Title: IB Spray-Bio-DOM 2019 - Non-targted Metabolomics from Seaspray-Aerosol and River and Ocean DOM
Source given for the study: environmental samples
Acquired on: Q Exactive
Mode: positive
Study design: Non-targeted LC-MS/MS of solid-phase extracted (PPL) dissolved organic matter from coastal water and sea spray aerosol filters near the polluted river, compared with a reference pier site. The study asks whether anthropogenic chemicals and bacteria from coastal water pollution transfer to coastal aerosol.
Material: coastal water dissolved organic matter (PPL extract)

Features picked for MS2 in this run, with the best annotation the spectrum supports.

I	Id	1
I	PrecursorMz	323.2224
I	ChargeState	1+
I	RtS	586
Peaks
81.070|0.812 C6H9+
93.070|0.625 C7H9+
95.086|0.987 C7H11+
107.086|0.713 C8H11+
109.101|0.634 C8H13+
121.101|0.704 C9H13+
193.014|0.909
273.185|1.000 C18H25O2+ (loss of CH6O2)
291.194|0.920
305.212|0.696 C19H29O3+ (loss of H2O)
-> Ion formula C19H31O4+; adduct and structure open.

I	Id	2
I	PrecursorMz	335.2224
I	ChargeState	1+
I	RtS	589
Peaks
95.086|0.404 C7H11+
107.086|0.346 C8H11+
109.101|0.309 C8H13+
117.055|1.000 C5H9O3+
121.101|0.433 C9H13+
243.211|0.303 C18H27+ (loss of C2H4O4)
271.206|0.461 C19H27O+ (loss of CH2O2 + H2O)
289.216|0.404 C19H29O2+ (loss of CH2O2)
317.212|0.402 C20H29O3+ (loss of H2O)
335.221|0.298 C20H31O4+ precursor
-> Ion formula C20H31O4+; adduct and structure open.

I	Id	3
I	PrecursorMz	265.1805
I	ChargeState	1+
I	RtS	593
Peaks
81.070|0.436 C6H9+
95.086|0.583 C7H11+
109.101|0.418 C8H13+
149.024|0.597
173.133|0.434 C13H17+ (loss of C3H8O3)
187.149|0.800 C14H19+ (loss of C2H6O3)
205.159|0.705 C14H21O+ (loss of C2H4O2)
233.154|1.000 C15H21O2+ (loss of CH4O)
247.170|0.598 C16H23O2+ (loss of H2O)
265.181|0.667 C16H25O3+ precursor
-> Ion formula C16H25O3+; adduct and structure open.

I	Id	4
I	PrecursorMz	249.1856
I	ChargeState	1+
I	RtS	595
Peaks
133.101|0.157
147.117|0.144 C11H15+
163.148|0.139 C12H19+ (loss of C4H6O2)
175.112|0.267 C12H15O+ (loss of C4H10O)
189.164|0.182 C14H21+ (loss of C2H4O2)
203.180|0.153 C15H23+ (loss of CH2O2)
213.164|0.349 C16H21+ (loss of 2 H2O)
217.123|0.158
231.175|0.237 C16H23O+ (loss of H2O)
249.185|1.000 C16H25O2+ precursor
-> Ion formula C16H25O2+; adduct and structure open.

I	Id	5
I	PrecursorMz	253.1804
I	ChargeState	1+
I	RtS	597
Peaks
95.086|0.272 C7H11+
119.086|0.231 C9H11+
141.055|0.444
161.133|0.297 C12H17+ (loss of C3H8O3)
175.149|0.451 C13H19+ (loss of C2H6O3)
193.159|0.264 C13H21O+ (loss of C2H4O2)
197.118|1.000 C11H17O3+ (loss of C4H8)
203.144|0.252 C14H19O+ (loss of CH6O2)
221.154|0.447 C14H21O2+ (loss of CH4O)
253.181|0.363 C15H25O3+ precursor
-> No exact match. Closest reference: Methyl jasmonate, CCC=CCC1C(=O)CCC1CC(=O)OC ([M+H]+ 225.1485), shifted by +28.0313 (+C2H4). So [M+H]+ of C15H24O3. The formula is firmer than the structure.

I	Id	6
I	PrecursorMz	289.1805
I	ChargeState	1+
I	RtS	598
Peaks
81.070|0.129 C6H9+
95.086|0.151 C7H11+
145.102|0.160 C11H13+
173.097|0.154 C12H13O+
187.112|0.120 C13H15O+
229.159|0.263 C16H21O+ (loss of C2H4O2)
243.175|0.943 C17H23O+ (loss of CH2O2)
257.155|0.159 C17H21O2+ (loss of CH4O)
271.170|1.000 C18H23O2+ (loss of H2O)
289.181|0.499 C18H25O3+ precursor
-> Ion formula C18H25O3+; adduct and structure open.

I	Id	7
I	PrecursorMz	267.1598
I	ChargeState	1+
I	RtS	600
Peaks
81.070|0.426 C6H9+
95.086|0.606 C7H11+
109.101|0.504 C8H13+
119.086|0.482 C9H11+
133.101|0.565
147.117|0.457 C11H15+
189.164|0.583 C14H21+ (loss of CH2O4)
235.133|1.000 C14H19O3+ (loss of CH4O)
235.169|0.673
249.186|0.485
-> Ion formula C15H23O4+; adduct and structure open.

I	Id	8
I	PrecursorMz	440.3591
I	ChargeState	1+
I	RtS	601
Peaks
89.060|0.122 C4H9O2+
101.096|0.080 C6H13O+
103.039|0.067 C4H7O3+
115.112|0.667 C7H15O+
117.091|0.411 C6H13O2+
133.086|0.072
173.154|1.000 C10H21O2+
175.133|0.076 C9H19O3+
231.196|0.078 C13H27O3+
423.333|0.140 C22H47O7+ (loss of NH3)
-> Likely formula C22H46O7 ([M+NH4]+, ion C22H50NO7+). Class: Organooxygen compounds.
Candidates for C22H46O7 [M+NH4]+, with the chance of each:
- CCCCOCC(C)OCC(C)OCC(C)OCC(C)OCC(C)OCC(C)O: 0.24
- CCCCOC(C)COC(C)COC(C)COC(C)COC(C)COC(C)CO: 0.07
- not listed: 0.69

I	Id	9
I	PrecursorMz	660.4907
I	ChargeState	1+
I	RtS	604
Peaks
85.102|0.238 C6H13+
87.044|0.172 C4H7O2+
89.060|0.814 C4H9O2+
97.065|0.294 C6H9O+
115.076|1.000 C6H11O2+
117.055|0.744 C5H9O3+
117.091|0.363 C6H13O2+
133.086|0.456
173.118|0.102 C9H17O3+
177.113|0.152 C8H17O4+
-> Likely formula C32H66O12 ([M+NH4]+, ion C32H70NO12+). Class: Organooxygen compounds.
Candidates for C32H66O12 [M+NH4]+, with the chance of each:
- CCCCCCCCCCOCCOCCOCCOCCOCCOCCOCCOCCOCCOCCOCCO: 0.30
- not listed: 0.70

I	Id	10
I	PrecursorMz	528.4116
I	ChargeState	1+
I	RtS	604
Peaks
83.086|0.093 C6H11+
85.101|0.413 C6H13+
87.044|0.061 C4H7O2+
89.060|1.000 C4H9O2+
117.091|0.079 C6H13O2+
131.107|0.106 C7H15O2+
133.086|0.663
177.113|0.226 C8H17O4+
371.228|0.079 C16H35O9+
511.385|0.120 C26H55O9+ (loss of NH3)
-> Likely formula C26H54O9 ([M+NH4]+, ion C26H58NO9+). Class: Organooxygen compounds.
Candidates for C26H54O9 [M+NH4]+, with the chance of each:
- CCCCCCCCCCOCCOCCOCCOCCOCCOCCOCCOCCO: 0.46
- CC(C)CCCCCCCOCCOCCOCCOCCOCCOCCOCCOCCO: 0.05
- not listed: 0.49

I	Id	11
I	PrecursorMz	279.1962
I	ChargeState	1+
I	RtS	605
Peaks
81.070|0.321 C6H9+
95.086|0.393 C7H11+
107.086|0.285 C8H11+
109.101|0.299 C8H13+
117.055|1.000 C5H9O3+
201.164|0.383 C15H21+ (loss of C2H6O3)
219.174|0.272 C15H23O+ (loss of C2H4O2)
247.170|0.487 C16H23O2+ (loss of CH4O)
261.186|0.417 C17H25O2+ (loss of H2O)
279.199|0.286 C17H27O3+ precursor
-> Ion formula C17H27O3+; adduct and structure open.

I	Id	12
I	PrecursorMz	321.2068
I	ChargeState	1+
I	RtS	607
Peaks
81.070|0.409 C6H9+
95.086|0.557 C7H11+
107.086|0.390 C8H11+
109.101|0.406 C8H13+
121.101|0.384 C9H13+
133.101|0.345
219.138|0.413 C14H19O2+
289.179|0.515 C18H25O3+ (loss of CH4O)
303.233|0.353
321.206|1.000 C19H29O4+ precursor
-> Ion formula C19H29O4+; adduct and structure open.
